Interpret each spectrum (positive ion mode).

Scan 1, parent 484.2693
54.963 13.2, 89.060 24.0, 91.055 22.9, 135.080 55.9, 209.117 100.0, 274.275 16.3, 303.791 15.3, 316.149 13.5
Likely formula C28H34O6 ([M+NH4]+, ion C28H38NO6+). Likely class: Benzene and substituted derivatives. (p = 0.95). Elutes at 79 s. Collision energy 30.
Peak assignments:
- 209.117 C12H17O3+
- 135.080 C9H11O+
- 91.055 C7H7+
Chance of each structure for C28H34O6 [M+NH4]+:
- CC(C)(c1ccc(OCC(O)CO)cc1)c1ccc(OCC(O)COCc2ccccc2)cc1 (in silico) 0.22
- something else 0.78

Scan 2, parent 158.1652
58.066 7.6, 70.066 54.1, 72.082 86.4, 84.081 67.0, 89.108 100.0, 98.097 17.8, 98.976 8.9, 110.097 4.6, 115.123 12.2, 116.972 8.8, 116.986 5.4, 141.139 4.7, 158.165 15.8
Likely formula C8H19N3 ([M+H]+, ion C8H20N3+). Likely class: Organonitrogen compounds. (p = 0.96). Elutes at 79 s. Collision energy 30.
Peak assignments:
- 158.165 precursor
- 141.139 C8H17N2+ (loss of NH3)
- 115.123 C6H15N2+ (loss of C2H5N)
- 98.097 C6H12N+ (loss of C2H8N2)
- 89.108 C4H13N2+ (loss of C4H7N)
- 84.081 C5H10N+ (loss of C3H10N2)
- 72.082 C4H10N+ (loss of C4H10N2)
- 70.066 C4H8N+ (loss of C4H12N2)
- 58.066 C3H8N+
Chance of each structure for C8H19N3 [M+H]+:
- NCC=CCNCCCCN (in silico) 0.15
- CNCCCNCC=CCN (in silico) 0.03
- something else 0.82

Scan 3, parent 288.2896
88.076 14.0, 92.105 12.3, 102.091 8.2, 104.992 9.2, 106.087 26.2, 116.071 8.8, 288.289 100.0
The ion is C17H38NO2+. (p = 0.98). Elutes at 79 s. Collision energy 30.

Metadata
Organism or sample type: Homo sapiens
MS platform: Thermo Q Exactive Orbitrap
Study design: Human CD34+ derived erythroid cells were CRISPR edited to delete GLUT1 (SLC2A1) or given a non-targeting guide, then differentiated into reticulocytes. Metabolomics and lipidomics were run to find metabolic changes from GLUT1 absence.
Method: lipidomics, positive mode
Material: cultured CD34+-derived reticulocytes
Extract: MeOH:MeCN:H2O (5:3:2)
Study: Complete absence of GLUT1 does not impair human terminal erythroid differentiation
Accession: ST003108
